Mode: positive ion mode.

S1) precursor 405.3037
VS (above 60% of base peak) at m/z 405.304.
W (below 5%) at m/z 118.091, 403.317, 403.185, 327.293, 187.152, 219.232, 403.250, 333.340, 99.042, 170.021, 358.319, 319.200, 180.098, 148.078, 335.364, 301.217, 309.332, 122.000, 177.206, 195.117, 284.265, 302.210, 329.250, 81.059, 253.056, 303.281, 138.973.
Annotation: No confident match or formula. It comes off at 7.4 min.

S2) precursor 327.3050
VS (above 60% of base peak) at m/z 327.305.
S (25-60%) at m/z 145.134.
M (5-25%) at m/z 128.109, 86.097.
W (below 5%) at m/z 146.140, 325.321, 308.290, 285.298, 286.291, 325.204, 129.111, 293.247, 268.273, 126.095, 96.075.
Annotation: Unassigned. It comes off at 5.5 min.

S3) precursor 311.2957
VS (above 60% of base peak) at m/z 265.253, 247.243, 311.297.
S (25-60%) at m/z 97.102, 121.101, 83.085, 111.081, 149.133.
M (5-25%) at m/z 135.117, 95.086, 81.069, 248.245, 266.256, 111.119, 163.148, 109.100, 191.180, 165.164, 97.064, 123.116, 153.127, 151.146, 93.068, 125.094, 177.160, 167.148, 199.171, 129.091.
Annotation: Lipid FA 18:1 ethyl ester (C20H38O2, [M+H]+), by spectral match. Belongs to fatty acid ester. It comes off at 8.7 min.
Peaks: m/z 311.297 precursor; m/z 265.253 C18H33O+ (C2H6O lost); m/z 247.243 C18H31+ (C2H8O2 lost); m/z 165.164 C12H21+; m/z 163.148 C12H19+; m/z 153.127 C10H17O+; m/z 149.133 C11H17+; m/z 135.117 C10H15+; m/z 129.091 C7H13O2+; m/z 123.116 C9H15+; m/z 121.101 C9H13+; m/z 111.081 C7H11O+; m/z 109.100 C8H13+; m/z 97.102 C7H13+; m/z 97.064 C6H9O+; m/z 95.086 C7H11+; m/z 83.085 C6H11+; m/z 81.069 C6H9+

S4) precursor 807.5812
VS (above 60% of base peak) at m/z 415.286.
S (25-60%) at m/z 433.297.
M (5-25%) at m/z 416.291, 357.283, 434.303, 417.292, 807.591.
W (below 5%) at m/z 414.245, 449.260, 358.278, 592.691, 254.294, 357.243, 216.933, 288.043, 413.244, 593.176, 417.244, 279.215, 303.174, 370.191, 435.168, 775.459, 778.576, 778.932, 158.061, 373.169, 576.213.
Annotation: The ion is C48H80NaO8+. Likely class: Steroids and steroid derivatives. Estimated probability 0.97. It comes off at 5.2 min.
Peaks: m/z 415.286 C26H39O4+

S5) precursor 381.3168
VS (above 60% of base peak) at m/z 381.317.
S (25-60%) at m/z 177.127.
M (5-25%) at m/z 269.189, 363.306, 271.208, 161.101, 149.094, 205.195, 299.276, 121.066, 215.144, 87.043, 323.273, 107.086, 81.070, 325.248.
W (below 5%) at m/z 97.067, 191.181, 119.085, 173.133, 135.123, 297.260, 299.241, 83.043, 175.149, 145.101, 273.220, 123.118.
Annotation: Ion formula probably C27H41O+. Estimated probability 0.52. It comes off at 8.7 min.
Peaks: m/z 381.317 precursor; m/z 363.306 C27H39+ (H2O lost); m/z 323.273 C24H35+ (C3H6O lost); m/z 297.260 C22H33+ (C5H8O lost); m/z 273.220 C19H29O+; m/z 271.208 C19H27O+; m/z 269.189 C19H25O+; m/z 215.144 C15H19O+; m/z 205.195 C15H25+; m/z 191.181 C14H23+; m/z 177.127 C12H17O+; m/z 175.149 C13H19+; m/z 173.133 C13H17+; m/z 145.101 C11H13+; m/z 123.118 C9H15+; m/z 121.066 C8H9O+; m/z 119.085 C9H11+; m/z 107.086 C8H11+; m/z 81.070 C6H9+

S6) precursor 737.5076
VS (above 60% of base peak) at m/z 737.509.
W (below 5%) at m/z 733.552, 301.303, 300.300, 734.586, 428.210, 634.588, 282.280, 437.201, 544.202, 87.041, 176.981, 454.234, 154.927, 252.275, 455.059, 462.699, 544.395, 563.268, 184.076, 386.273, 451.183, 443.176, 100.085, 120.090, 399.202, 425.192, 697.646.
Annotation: Unassigned. It comes off at 5.4 min.

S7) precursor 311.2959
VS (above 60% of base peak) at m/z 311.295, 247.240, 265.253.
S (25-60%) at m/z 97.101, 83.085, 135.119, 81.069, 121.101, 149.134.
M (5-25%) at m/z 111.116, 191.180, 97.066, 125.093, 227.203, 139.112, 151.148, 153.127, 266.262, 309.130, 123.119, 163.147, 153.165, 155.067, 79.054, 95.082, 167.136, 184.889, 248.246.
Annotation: C20H39O2+; most likely C20H38O2 as [M+H]+. No structure assigned. Likely class: Fatty Acyls. Estimated probability 0.93. It comes off at 8.7 min.
Peaks: m/z 311.295 precursor; m/z 265.253 C18H33O+ (C2H6O lost); m/z 247.240 C18H31+ (C2H8O2 lost); m/z 227.203 C14H27O2+ (C6H12 lost); m/z 163.147 C12H19+; m/z 153.165 C11H21+; m/z 153.127 C10H17O+; m/z 151.148 C11H19+; m/z 139.112 C9H15O+; m/z 121.101 C9H13+; m/z 111.116 C8H15+; m/z 97.101 C7H13+; m/z 97.066 C6H9O+; m/z 83.085 C6H11+; m/z 81.069 C6H9+; m/z 79.054 C6H7+

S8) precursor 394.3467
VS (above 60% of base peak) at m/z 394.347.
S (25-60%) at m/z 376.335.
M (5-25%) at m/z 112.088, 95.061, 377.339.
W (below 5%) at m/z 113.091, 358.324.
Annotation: C23H44N3O2+; most likely C23H43N3O2 as [M+H]+. No structure assigned. Likely class: Fatty Acyls. Estimated probability 0.99. It comes off at 5.0 min.
Peaks: m/z 394.347 precursor; m/z 376.335 C23H42N3O+ (H2O lost); m/z 112.088 C5H10N3+; m/z 95.061 C5H7N2+
Ranked candidates for C23H43N3O2 [M+H]+: CCCCCCC(O)CCCCCCCCCCC(=O)NCCc1c[nH]cn1 (in silico) (21%); something else (79%)

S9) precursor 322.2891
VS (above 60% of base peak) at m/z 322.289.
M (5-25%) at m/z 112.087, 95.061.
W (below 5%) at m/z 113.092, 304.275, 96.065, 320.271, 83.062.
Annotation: C19H36N3O+; most likely C19H35N3O as [M+H]+. No structure assigned. Likely class: Fatty Acyls. Estimated probability 1.00. It comes off at 5.1 min.
Peaks: m/z 322.289 precursor; m/z 304.275 C19H34N3+ (H2O lost); m/z 112.087 C5H10N3+; m/z 95.061 C5H7N2+
Ranked candidates for C19H35N3O [M+H]+: histamine-C14:0, CCCCCCCCCCCCCC(=O)NCCc1ncc[nH]1 (17%); something else (83%)

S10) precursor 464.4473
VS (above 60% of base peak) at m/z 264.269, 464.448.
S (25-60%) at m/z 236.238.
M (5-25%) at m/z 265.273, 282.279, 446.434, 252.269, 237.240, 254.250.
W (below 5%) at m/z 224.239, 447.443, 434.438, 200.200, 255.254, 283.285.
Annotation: The ion is C30H58NO2+. Likely class: Sphingolipids. Estimated probability 1.00. It comes off at 8.7 min.
Peaks: m/z 464.448 precursor; m/z 446.434 C30H56NO+ (H2O lost); m/z 282.279 C18H36NO+; m/z 264.269 C18H34N+; m/z 254.250 C16H32NO+; m/z 252.269 C17H34N+; m/z 236.238 C16H30N+

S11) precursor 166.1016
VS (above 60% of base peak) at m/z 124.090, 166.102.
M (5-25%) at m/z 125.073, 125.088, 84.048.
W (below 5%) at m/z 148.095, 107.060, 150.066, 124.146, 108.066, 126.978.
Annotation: Unknown. It comes off at 8.5 min.

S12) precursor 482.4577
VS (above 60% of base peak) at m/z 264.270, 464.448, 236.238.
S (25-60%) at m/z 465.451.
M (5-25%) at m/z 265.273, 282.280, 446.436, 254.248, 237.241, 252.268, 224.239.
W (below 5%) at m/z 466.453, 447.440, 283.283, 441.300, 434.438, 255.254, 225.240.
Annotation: [M+H]+ of Cer 30:1;O2, C30H59NO3 (rule-based lipid annotation). It comes off at 8.7 min.
Peaks: m/z 464.448 C30H58NO2+ (H2O lost); m/z 446.436 C30H56NO+ (2 H2O lost); m/z 282.280 C18H36NO+; m/z 264.270 C18H34N+; m/z 254.248 C16H32NO+; m/z 252.268 C17H34N+; m/z 236.238 C16H30N+; m/z 224.239 C15H30N+

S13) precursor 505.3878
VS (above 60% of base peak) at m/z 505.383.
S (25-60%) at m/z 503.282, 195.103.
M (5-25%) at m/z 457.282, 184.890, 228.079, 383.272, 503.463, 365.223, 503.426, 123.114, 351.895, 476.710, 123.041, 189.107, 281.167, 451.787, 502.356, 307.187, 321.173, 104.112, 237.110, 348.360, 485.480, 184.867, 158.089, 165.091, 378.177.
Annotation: Unknown. It comes off at 8.6 min.

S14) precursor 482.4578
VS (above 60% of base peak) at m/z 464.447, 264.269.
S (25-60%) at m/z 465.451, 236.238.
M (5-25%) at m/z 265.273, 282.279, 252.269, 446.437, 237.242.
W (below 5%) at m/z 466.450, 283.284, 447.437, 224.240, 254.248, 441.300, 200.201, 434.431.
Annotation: ceramide; Cer 30:1;O2; C30H59NO3; [M+H]+. Only the total of carbons and double bonds is known. It comes off at 8.7 min.
Peaks: m/z 464.447 C30H58NO2+ (H2O lost); m/z 446.437 C30H56NO+ (2 H2O lost); m/z 282.279 C18H36NO+; m/z 264.269 C18H34N+; m/z 252.269 C17H34N+; m/z 236.238 C16H30N+

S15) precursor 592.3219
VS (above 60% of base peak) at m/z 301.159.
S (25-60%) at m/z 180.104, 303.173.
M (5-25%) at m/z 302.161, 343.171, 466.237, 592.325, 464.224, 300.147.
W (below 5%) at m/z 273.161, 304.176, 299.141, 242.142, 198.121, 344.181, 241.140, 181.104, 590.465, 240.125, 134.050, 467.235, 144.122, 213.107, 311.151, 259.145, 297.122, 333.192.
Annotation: No confident match or formula. It comes off at 6.1 min.

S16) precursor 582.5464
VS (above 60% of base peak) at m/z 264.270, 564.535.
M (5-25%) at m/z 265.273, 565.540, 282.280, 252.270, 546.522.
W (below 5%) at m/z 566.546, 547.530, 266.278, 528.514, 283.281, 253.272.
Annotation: C36H72NO4+; most likely C36H71NO4 as [M+H]+. No structure assigned. Likely class: Sphingolipids. Estimated probability 1.00. It comes off at 8.7 min.
Peaks: m/z 564.535 C36H70NO3+ (H2O lost); m/z 546.522 C36H68NO2+ (2 H2O lost); m/z 282.280 C18H36NO+; m/z 264.270 C18H34N+; m/z 252.270 C17H34N+

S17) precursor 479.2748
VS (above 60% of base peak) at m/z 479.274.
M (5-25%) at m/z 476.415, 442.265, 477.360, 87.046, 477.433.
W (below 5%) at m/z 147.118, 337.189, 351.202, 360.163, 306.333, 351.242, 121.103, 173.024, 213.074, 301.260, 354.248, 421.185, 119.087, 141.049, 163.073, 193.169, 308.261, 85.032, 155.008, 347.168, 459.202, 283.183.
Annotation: No confident match or formula. It comes off at 7.8 min.

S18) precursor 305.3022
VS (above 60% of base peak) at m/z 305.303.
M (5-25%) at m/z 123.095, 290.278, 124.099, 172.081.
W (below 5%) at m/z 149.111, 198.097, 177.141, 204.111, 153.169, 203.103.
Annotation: Unassigned. It comes off at 8.4 min.

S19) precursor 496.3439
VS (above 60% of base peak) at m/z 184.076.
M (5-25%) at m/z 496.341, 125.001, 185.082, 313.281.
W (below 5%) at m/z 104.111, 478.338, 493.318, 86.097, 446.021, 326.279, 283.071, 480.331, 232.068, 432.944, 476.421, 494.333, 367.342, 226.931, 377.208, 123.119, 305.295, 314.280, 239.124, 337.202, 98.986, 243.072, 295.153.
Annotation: The ion is C24H51NO7P+. Likely class: Glycerophospholipids. Estimated probability 0.99. It comes off at 5.9 min.
Peaks: m/z 496.341 precursor; m/z 184.076 C12H10NO+; m/z 125.001 C2H6O4P+

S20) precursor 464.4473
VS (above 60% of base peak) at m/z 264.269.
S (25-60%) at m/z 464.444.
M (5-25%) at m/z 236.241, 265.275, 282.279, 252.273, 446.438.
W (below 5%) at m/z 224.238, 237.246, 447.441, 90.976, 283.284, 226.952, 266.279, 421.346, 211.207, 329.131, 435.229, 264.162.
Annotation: The ion is C30H58NO2+. Likely class: Sphingolipids. Estimated probability 1.00. It comes off at 8.7 min.
Peaks: m/z 464.444 precursor; m/z 446.438 C30H56NO+ (H2O lost); m/z 282.279 C18H36NO+; m/z 264.269 C18H34N+; m/z 224.238 C15H30N+

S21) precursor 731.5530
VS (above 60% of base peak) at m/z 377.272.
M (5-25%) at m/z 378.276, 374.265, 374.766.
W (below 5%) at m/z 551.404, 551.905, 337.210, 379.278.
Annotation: The ion is C42H76NaO8+. Estimated probability 0.99. It comes off at 6.8 min.
Peaks: m/z 377.272 C23H37O4+

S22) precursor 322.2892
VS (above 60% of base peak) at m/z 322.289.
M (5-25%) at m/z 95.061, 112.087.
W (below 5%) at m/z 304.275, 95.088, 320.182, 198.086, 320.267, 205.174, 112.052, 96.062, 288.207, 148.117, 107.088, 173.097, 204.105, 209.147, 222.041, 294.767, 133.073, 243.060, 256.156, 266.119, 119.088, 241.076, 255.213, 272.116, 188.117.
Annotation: Not annotated. It comes off at 5.1 min.

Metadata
Organism or sample type: Homo sapiens
Acquired on: impact
Preparation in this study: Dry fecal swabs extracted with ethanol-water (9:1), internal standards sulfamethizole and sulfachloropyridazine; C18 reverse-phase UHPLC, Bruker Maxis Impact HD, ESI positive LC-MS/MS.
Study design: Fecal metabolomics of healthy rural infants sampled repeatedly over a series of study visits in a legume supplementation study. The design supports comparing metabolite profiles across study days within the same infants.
Time: day 2
Extract: ethanol-water (9:1)
Method: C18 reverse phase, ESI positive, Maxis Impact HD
Material: feces
Clinical group: healthy
Title: Malawi Legume Study
